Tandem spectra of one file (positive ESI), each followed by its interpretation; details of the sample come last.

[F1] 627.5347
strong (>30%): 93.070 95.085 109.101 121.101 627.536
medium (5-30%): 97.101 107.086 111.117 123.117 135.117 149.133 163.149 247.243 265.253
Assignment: Ion C41H71O4+, likely [M+H-H2O]+ of C41H72O5; structure open. Class: Glycerolipids. Estimated probability 0.99. Elutes at 16.7 min.
Peak assignments: 93.070 C7H9+; 95.085 C7H11+; 97.101 C7H13+; 107.086 C8H11+; 109.101 C8H13+; 111.117 C8H15+; 121.101 C9H13+; 123.117 C9H15+; 135.117 C10H15+; 149.133 C11H17+; 163.149 C12H19+; 247.243 C18H31+; 265.253 C18H33O+; 627.536 C41H71O4+ (precursor)

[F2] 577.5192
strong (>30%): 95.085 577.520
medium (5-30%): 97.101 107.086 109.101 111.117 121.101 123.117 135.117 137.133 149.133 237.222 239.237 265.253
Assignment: Composition C37H69O4+; not identified further. Class: Glycerolipids. Estimated probability 1.00. Elutes at 18.2 min.
Peak assignments: 95.085 C7H11+; 97.101 C7H13+; 107.086 C8H11+; 109.101 C8H13+; 111.117 C8H15+; 121.101 C9H13+; 123.117 C9H15+; 135.117 C10H15+; 137.133 C10H17+; 149.133 C11H17+; 237.222 C16H29O+; 239.237 C16H31O+; 265.253 C18H33O+; 577.520 C37H69O4+ (precursor)

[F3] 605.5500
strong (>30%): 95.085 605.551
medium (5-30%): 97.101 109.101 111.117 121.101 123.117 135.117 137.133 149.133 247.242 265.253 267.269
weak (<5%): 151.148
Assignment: Ion C39H73O4+, likely [M+H-H2O]+ of C39H74O5; structure open. Class: Glycerolipids. Estimated probability 0.95. Elutes at 19.3 min.
Peak assignments: 95.085 C7H11+; 97.101 C7H13+; 109.101 C8H13+; 111.117 C8H15+; 121.101 C9H13+; 123.117 C9H15+; 135.117 C10H15+; 137.133 C10H17+; 149.133 C11H17+; 151.148 C11H19+; 247.242 C18H31+; 265.253 C18H33O+; 267.269 C18H35O+; 605.551 C39H73O4+ (precursor)

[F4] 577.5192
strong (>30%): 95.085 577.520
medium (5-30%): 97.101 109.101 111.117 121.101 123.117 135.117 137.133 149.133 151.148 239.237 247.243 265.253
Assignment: Composition C37H69O4+; not identified further. Class: Glycerolipids. Estimated probability 1.00. Elutes at 17.7 min.
Peak assignments: 95.085 C7H11+; 97.101 C7H13+; 109.101 C8H13+; 111.117 C8H15+; 121.101 C9H13+; 123.117 C9H15+; 135.117 C10H15+; 137.133 C10H17+; 149.133 C11H17+; 151.148 C11H19+; 239.237 C16H31O+; 247.243 C18H31+; 265.253 C18H33O+; 577.520 C37H69O4+ (precursor)

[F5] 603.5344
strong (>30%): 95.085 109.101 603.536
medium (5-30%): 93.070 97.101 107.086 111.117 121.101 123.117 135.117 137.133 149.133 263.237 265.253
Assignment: Ion C39H71O4+, likely [M+H-H2O]+ of C39H72O5; structure open. Class: Glycerolipids. Estimated probability 0.91. Elutes at 18.1 min.
Peak assignments: 93.070 C7H9+; 95.085 C7H11+; 97.101 C7H13+; 107.086 C8H11+; 109.101 C8H13+; 111.117 C8H15+; 121.101 C9H13+; 123.117 C9H15+; 135.117 C10H15+; 137.133 C10H17+; 149.133 C11H17+; 263.237 C18H31O+; 265.253 C18H33O+; 603.536 C39H71O4+ (precursor)

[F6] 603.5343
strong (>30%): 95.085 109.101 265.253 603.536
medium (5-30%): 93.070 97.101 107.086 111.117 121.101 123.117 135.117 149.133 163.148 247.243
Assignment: Ion C39H71O4+, likely [M+H-H2O]+ of C39H72O5; structure open. Class: Glycerolipids. Estimated probability 0.96. Elutes at 17.4 min.
Peak assignments: 93.070 C7H9+; 95.085 C7H11+; 97.101 C7H13+; 107.086 C8H11+; 109.101 C8H13+; 111.117 C8H15+; 121.101 C9H13+; 123.117 C9H15+; 135.117 C10H15+; 149.133 C11H17+; 163.148 C12H19+; 247.243 C18H31+; 265.253 C18H33O+; 603.536 C39H71O4+ (precursor)

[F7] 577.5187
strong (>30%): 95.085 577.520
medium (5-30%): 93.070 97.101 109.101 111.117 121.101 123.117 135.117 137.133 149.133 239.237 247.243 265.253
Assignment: Composition C37H69O4+; not identified further. Class: Glycerolipids. Estimated probability 1.00. Elutes at 17.5 min.
Peak assignments: 93.070 C7H9+; 95.085 C7H11+; 97.101 C7H13+; 109.101 C8H13+; 111.117 C8H15+; 121.101 C9H13+; 123.117 C9H15+; 135.117 C10H15+; 137.133 C10H17+; 149.133 C11H17+; 239.237 C16H31O+; 247.243 C18H31+; 265.253 C18H33O+; 577.520 C37H69O4+ (precursor)

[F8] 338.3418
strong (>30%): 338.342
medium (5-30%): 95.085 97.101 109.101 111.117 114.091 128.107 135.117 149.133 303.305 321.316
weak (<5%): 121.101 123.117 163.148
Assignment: C22H43NO, seen as [M+H]+: FA 22:1 amide. Elutes at 14.5 min.
Peak assignments: 97.101 C7H13+; 109.101 C8H13+; 111.117 C8H15+; 114.091 C6H12NO+; 121.101 C9H13+; 123.117 C9H15+; 128.107 C7H14NO+; 135.117 C10H15+; 149.133 C11H17+; 163.148 C12H19+; 303.305 C22H39+ (loss of H2O + NH3); 321.316 C22H41O+ (loss of NH3); 338.342 C22H44NO+ (precursor)

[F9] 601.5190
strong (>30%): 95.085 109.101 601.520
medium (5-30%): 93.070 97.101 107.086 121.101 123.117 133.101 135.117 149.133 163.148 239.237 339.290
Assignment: Ion C39H69O4+, likely [M+H-H2O]+ of C39H70O5; structure open. Class: Glycerolipids. Estimated probability 0.96. Elutes at 16.4 min.
Peak assignments: 93.070 C7H9+; 95.085 C7H11+; 97.101 C7H13+; 107.086 C8H11+; 109.101 C8H13+; 121.101 C9H13+; 123.117 C9H15+; 133.101 C10H13+; 135.117 C10H15+; 149.133 C11H17+; 163.148 C12H19+; 239.237 C16H31O+; 339.290 C21H39O3+; 601.520 C39H69O4+ (precursor)

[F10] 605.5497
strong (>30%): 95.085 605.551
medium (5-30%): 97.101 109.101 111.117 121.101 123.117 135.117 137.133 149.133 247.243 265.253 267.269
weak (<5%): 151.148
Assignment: Ion C39H73O4+, likely [M+H-H2O]+ of C39H74O5; structure open. Estimated probability 0.95. Elutes at 19.2 min.
Peak assignments: 95.085 C7H11+; 97.101 C7H13+; 109.101 C8H13+; 111.117 C8H15+; 121.101 C9H13+; 123.117 C9H15+; 135.117 C10H15+; 137.133 C10H17+; 149.133 C11H17+; 151.148 C11H19+; 247.243 C18H31+; 265.253 C18H33O+; 267.269 C18H35O+; 605.551 C39H73O4+ (precursor)

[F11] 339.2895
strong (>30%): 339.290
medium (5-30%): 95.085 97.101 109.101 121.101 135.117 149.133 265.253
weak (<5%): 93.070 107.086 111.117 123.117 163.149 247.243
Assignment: Composition C21H39O3+; not identified further. Estimated probability 1.00. Elutes at 16.2 min.
Peak assignments: 93.070 C7H9+; 95.085 C7H11+; 97.101 C7H13+; 107.086 C8H11+; 109.101 C8H13+; 111.117 C8H15+; 121.101 C9H13+; 123.117 C9H15+; 135.117 C10H15+; 149.133 C11H17+; 163.149 C12H19+; 247.243 C18H31+ (loss of C3H8O3); 265.253 C18H33O+ (loss of C3H6O2); 339.290 C21H39O3+ (precursor)

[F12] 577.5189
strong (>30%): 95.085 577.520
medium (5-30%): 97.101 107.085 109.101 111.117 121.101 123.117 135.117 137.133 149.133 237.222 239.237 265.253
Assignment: Composition C37H69O4+; not identified further. Class: Glycerolipids. Estimated probability 1.00. Elutes at 18.3 min.
Peak assignments: 95.085 C7H11+; 97.101 C7H13+; 107.085 C8H11+; 109.101 C8H13+; 111.117 C8H15+; 121.101 C9H13+; 123.117 C9H15+; 135.117 C10H15+; 137.133 C10H17+; 149.133 C11H17+; 237.222 C16H29O+; 239.237 C16H31O+; 265.253 C18H33O+; 577.520 C37H69O4+ (precursor)

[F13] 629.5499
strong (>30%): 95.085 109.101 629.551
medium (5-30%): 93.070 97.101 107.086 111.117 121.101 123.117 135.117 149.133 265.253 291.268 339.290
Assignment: Tentative composition C41H73O4+. Elutes at 18.2 min.
Peak assignments: 93.070 C7H9+; 95.085 C7H11+; 97.101 C7H13+; 107.086 C8H11+; 109.101 C8H13+; 111.117 C8H15+; 121.101 C9H13+; 123.117 C9H15+; 135.117 C10H15+; 149.133 C11H17+; 265.253 C18H33O+; 291.268 C20H35O+; 339.290 C21H39O3+; 629.551 C41H73O4+ (precursor)

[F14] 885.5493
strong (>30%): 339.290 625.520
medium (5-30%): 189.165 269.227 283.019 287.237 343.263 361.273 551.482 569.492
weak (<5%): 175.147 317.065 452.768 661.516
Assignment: Ion C47H82O13P+, likely [M+H]+ of C47H81O13P; structure open. Class: Glycerophospholipids. Estimated probability 0.98. Elutes at 15.9 min.
Peak assignments: 189.165 C14H21+; 269.227 C20H29+; 287.237 C20H31O+; 339.290 C21H39O3+; 343.263 C23H35O2+; 361.273 C23H37O3+; 569.492 C38H65O3+; 661.516 C37H74O7P+

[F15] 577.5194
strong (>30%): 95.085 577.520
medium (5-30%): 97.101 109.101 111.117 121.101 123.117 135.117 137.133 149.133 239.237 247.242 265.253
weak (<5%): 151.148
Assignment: Composition C37H69O4+; not identified further. Estimated probability 1.00. Elutes at 17.8 min.
Peak assignments: 95.085 C7H11+; 97.101 C7H13+; 109.101 C8H13+; 111.117 C8H15+; 121.101 C9H13+; 123.117 C9H15+; 135.117 C10H15+; 137.133 C10H17+; 149.133 C11H17+; 151.148 C11H19+; 239.237 C16H31O+; 247.242 C18H31+; 265.253 C18H33O+; 577.520 C37H69O4+ (precursor)

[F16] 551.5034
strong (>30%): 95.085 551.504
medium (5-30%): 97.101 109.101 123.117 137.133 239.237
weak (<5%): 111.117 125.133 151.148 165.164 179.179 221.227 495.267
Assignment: Composition C35H67O4+; not identified further. Class: Glycerolipids. Estimated probability 1.00. Elutes at 17.2 min.
Peak assignments: 95.085 C7H11+; 97.101 C7H13+; 109.101 C8H13+; 111.117 C8H15+; 123.117 C9H15+; 125.133 C9H17+; 137.133 C10H17+; 151.148 C11H19+; 165.164 C12H21+; 221.227 C16H29+; 239.237 C16H31O+; 551.504 C35H67O4+ (precursor)

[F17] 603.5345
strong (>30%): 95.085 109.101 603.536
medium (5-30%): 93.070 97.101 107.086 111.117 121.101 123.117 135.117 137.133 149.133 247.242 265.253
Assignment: Composition C39H71O4+; not identified further. Class: Glycerolipids. Estimated probability 1.00. Elutes at 17.9 min.
Peak assignments: 93.070 C7H9+; 95.085 C7H11+; 97.101 C7H13+; 107.086 C8H11+; 109.101 C8H13+; 111.117 C8H15+; 121.101 C9H13+; 123.117 C9H15+; 135.117 C10H15+; 137.133 C10H17+; 149.133 C11H17+; 247.242 C18H31+; 265.253 C18H33O+; 603.536 C39H71O4+ (precursor)

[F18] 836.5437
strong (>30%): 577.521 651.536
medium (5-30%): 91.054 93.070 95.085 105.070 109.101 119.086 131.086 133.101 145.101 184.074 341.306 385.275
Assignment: PS 40:6, C46H78NO10P, [M+H]+; phosphatidylserine by its class-specific fragments. Only the total of carbons and double bonds is known. Elutes at 17.7 min.
Peak assignments: 91.054 C7H7+; 93.070 C7H9+; 95.085 C7H11+; 105.070 C8H9+; 109.101 C8H13+; 119.086 C9H11+; 131.086 C10H11+; 133.101 C10H13+; 145.101 C11H13+; 341.306 C21H41O3+; 385.275 C25H37O3+; 577.521 C37H69O4+; 651.536 C43H71O4+

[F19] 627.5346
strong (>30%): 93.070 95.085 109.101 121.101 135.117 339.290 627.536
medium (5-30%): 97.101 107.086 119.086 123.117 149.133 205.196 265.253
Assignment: Ion C41H71O4+, likely [M+H-H2O]+ of C41H72O5; structure open. Class: Glycerolipids. Estimated probability 0.95. Elutes at 17.3 min.
Peak assignments: 93.070 C7H9+; 95.085 C7H11+; 97.101 C7H13+; 107.086 C8H11+; 109.101 C8H13+; 119.086 C9H11+; 121.101 C9H13+; 123.117 C9H15+; 135.117 C10H15+; 149.133 C11H17+; 205.196 C15H25+; 265.253 C18H33O+; 339.290 C21H39O3+; 627.536 C41H71O4+ (precursor)

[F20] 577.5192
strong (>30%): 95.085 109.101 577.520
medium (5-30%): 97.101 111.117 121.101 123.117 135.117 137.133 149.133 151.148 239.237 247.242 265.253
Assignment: Composition C37H69O4+; not identified further. Estimated probability 1.00. Elutes at 17.2 min.
Peak assignments: 95.085 C7H11+; 97.101 C7H13+; 109.101 C8H13+; 111.117 C8H15+; 121.101 C9H13+; 123.117 C9H15+; 135.117 C10H15+; 137.133 C10H17+; 149.133 C11H17+; 151.148 C11H19+; 239.237 C16H31O+; 247.242 C18H31+; 265.253 C18H33O+; 577.520 C37H69O4+ (precursor)

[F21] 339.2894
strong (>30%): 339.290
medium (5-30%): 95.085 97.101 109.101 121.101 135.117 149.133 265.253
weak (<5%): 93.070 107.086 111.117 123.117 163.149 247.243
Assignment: Composition C21H39O3+; not identified further. Estimated probability 1.00. Elutes at 16.7 min.
Peak assignments: 93.070 C7H9+; 95.085 C7H11+; 97.101 C7H13+; 107.086 C8H11+; 109.101 C8H13+; 111.117 C8H15+; 121.101 C9H13+; 123.117 C9H15+; 135.117 C10H15+; 149.133 C11H17+; 163.149 C12H19+; 247.243 C18H31+ (loss of C3H8O3); 265.253 C18H33O+ (loss of C3H6O2); 339.290 C21H39O3+ (precursor)

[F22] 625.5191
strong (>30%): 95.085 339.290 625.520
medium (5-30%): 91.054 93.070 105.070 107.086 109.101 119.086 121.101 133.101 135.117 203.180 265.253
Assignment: Composition C41H69O4+; not identified further. Class: Glycerolipids. Estimated probability 0.98. Elutes at 16.0 min.
Peak assignments: 91.054 C7H7+; 93.070 C7H9+; 95.085 C7H11+; 105.070 C8H9+; 107.086 C8H11+; 109.101 C8H13+; 119.086 C9H11+; 121.101 C9H13+; 133.101 C10H13+; 135.117 C10H15+; 203.180 C15H23+; 265.253 C18H33O+; 339.290 C21H39O3+; 625.520 C41H69O4+ (precursor)

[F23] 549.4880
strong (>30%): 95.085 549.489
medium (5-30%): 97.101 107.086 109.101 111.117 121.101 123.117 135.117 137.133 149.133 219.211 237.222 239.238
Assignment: Ion C35H65O4+, likely [M+H-H2O]+ of C35H66O5; structure open. Class: Glycerolipids. Estimated probability 0.92. Elutes at 15.4 min.
Peak assignments: 95.085 C7H11+; 97.101 C7H13+; 107.086 C8H11+; 109.101 C8H13+; 111.117 C8H15+; 121.101 C9H13+; 123.117 C9H15+; 135.117 C10H15+; 137.133 C10H17+; 149.133 C11H17+; 219.211 C16H27+; 237.222 C16H29O+; 239.238 C16H31O+; 549.489 C35H65O4+ (precursor)

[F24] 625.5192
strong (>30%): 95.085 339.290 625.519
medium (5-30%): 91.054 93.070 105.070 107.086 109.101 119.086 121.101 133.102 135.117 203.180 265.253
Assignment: Ion C41H69O4+, likely [M+H-H2O]+ of C41H70O5; structure open. Class: Glycerolipids. Estimated probability 0.98. Elutes at 16.2 min.
Peak assignments: 91.054 C7H7+; 93.070 C7H9+; 95.085 C7H11+; 105.070 C8H9+; 107.086 C8H11+; 109.101 C8H13+; 119.086 C9H11+; 121.101 C9H13+; 133.102 C10H13+; 135.117 C10H15+; 203.180 C15H23+; 265.253 C18H33O+; 339.290 C21H39O3+; 625.519 C41H69O4+ (precursor)

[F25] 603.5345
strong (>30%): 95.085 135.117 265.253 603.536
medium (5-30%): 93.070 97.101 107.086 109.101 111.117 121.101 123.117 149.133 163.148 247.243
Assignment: Ion C39H71O4+, likely [M+H-H2O]+ of C39H72O5; structure open. Estimated probability 0.96. Elutes at 17.6 min.
Peak assignments: 93.070 C7H9+; 95.085 C7H11+; 97.101 C7H13+; 107.086 C8H11+; 109.101 C8H13+; 111.117 C8H15+; 121.101 C9H13+; 123.117 C9H15+; 135.117 C10H15+; 149.133 C11H17+; 163.148 C12H19+; 247.243 C18H31+; 265.253 C18H33O+; 603.536 C39H71O4+ (precursor)

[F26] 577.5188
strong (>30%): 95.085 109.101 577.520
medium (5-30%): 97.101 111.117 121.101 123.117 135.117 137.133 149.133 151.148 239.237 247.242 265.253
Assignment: Composition C37H69O4+; not identified further. Class: Glycerolipids. Estimated probability 1.00. Elutes at 17.3 min.
Peak assignments: 95.085 C7H11+; 97.101 C7H13+; 109.101 C8H13+; 111.117 C8H15+; 121.101 C9H13+; 123.117 C9H15+; 135.117 C10H15+; 137.133 C10H17+; 149.133 C11H17+; 151.148 C11H19+; 239.237 C16H31O+; 247.242 C18H31+; 265.253 C18H33O+; 577.520 C37H69O4+ (precursor)

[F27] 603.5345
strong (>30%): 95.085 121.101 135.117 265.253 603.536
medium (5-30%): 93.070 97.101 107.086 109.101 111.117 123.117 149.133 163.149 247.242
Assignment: Ion C39H71O4+, likely [M+H-H2O]+ of C39H72O5; structure open. Class: Glycerolipids. Estimated probability 0.96. Elutes at 17.8 min.
Peak assignments: 93.070 C7H9+; 95.085 C7H11+; 97.101 C7H13+; 107.086 C8H11+; 109.101 C8H13+; 111.117 C8H15+; 121.101 C9H13+; 123.117 C9H15+; 135.117 C10H15+; 149.133 C11H17+; 163.149 C12H19+; 247.242 C18H31+; 265.253 C18H33O+; 603.536 C39H71O4+ (precursor)

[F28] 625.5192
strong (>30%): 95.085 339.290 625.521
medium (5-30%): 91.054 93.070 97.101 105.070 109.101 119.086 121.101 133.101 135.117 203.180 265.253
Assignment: Composition C41H69O4+; not identified further. Estimated probability 0.98. Elutes at 15.9 min.
Peak assignments: 91.054 C7H7+; 93.070 C7H9+; 95.085 C7H11+; 97.101 C7H13+; 105.070 C8H9+; 109.101 C8H13+; 119.086 C9H11+; 121.101 C9H13+; 133.101 C10H13+; 135.117 C10H15+; 203.180 C15H23+; 265.253 C18H33O+; 339.290 C21H39O3+; 625.521 C41H69O4+ (precursor)

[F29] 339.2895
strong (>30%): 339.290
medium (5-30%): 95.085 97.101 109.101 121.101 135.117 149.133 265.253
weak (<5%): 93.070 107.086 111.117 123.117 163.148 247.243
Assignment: Composition C21H39O3+; not identified further. Estimated probability 1.00. Elutes at 16.5 min.
Peak assignments: 93.070 C7H9+; 95.085 C7H11+; 97.101 C7H13+; 107.086 C8H11+; 109.101 C8H13+; 111.117 C8H15+; 121.101 C9H13+; 123.117 C9H15+; 135.117 C10H15+; 149.133 C11H17+; 163.148 C12H19+; 247.243 C18H31+ (loss of C3H8O3); 265.253 C18H33O+ (loss of C3H6O2); 339.290 C21H39O3+ (precursor)

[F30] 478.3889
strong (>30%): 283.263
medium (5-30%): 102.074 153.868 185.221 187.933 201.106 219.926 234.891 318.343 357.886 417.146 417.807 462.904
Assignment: Composition C29H52NO4+; not identified further. Estimated probability 0.92. Elutes at 15.2 min.
Peak assignments: 283.263 C18H35O2+
Possible structures for C29H53NO5 [M+H-H2O]+ (probability): Orlistat, CCCCCCCCCCCC(CC1OC(=O)C1CCCCCC)OC(=O)C(CC(C)C)NC=O, p=0.34; none of these, p=0.66

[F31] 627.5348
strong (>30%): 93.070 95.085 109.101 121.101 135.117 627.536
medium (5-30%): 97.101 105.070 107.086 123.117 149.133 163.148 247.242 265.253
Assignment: Ion C41H71O4+, likely [M+H-H2O]+ of C41H72O5; structure open. Class: Glycerolipids. Estimated probability 0.99. Elutes at 16.8 min.
Peak assignments: 93.070 C7H9+; 95.085 C7H11+; 97.101 C7H13+; 105.070 C8H9+; 107.086 C8H11+; 109.101 C8H13+; 121.101 C9H13+; 123.117 C9H15+; 135.117 C10H15+; 149.133 C11H17+; 163.148 C12H19+; 247.242 C18H31+; 265.253 C18H33O+; 627.536 C41H71O4+ (precursor)

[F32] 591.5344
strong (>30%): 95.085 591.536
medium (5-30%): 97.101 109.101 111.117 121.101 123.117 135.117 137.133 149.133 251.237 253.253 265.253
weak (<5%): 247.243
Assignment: Composition C38H71O4+; not identified further. Estimated probability 1.00. Elutes at 18.5 min.
Peak assignments: 95.085 C7H11+; 97.101 C7H13+; 109.101 C8H13+; 111.117 C8H15+; 121.101 C9H13+; 123.117 C9H15+; 135.117 C10H15+; 137.133 C10H17+; 149.133 C11H17+; 247.243 C18H31+; 251.237 C17H31O+; 253.253 C17H33O+; 265.253 C18H33O+; 591.536 C38H71O4+ (precursor)

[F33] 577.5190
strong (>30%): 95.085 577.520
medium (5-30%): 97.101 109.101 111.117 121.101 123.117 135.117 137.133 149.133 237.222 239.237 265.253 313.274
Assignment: Composition C37H69O4+; not identified further. Class: Glycerolipids. Estimated probability 1.00. Elutes at 18.0 min.
Peak assignments: 95.085 C7H11+; 97.101 C7H13+; 109.101 C8H13+; 111.117 C8H15+; 121.101 C9H13+; 123.117 C9H15+; 135.117 C10H15+; 137.133 C10H17+; 149.133 C11H17+; 237.222 C16H29O+; 239.237 C16H31O+; 265.253 C18H33O+; 313.274 C19H37O3+; 577.520 C37H69O4+ (precursor)

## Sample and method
Source: Homo sapiens
Mass spectrometer: LTQ Orbitrap Velos
Sample metadata: material: cultured cells (lipid extract); genotype: empty vector control; method: positive ion mode lipidomics, LC-MS/MS; strain: HEK293T cell line
Data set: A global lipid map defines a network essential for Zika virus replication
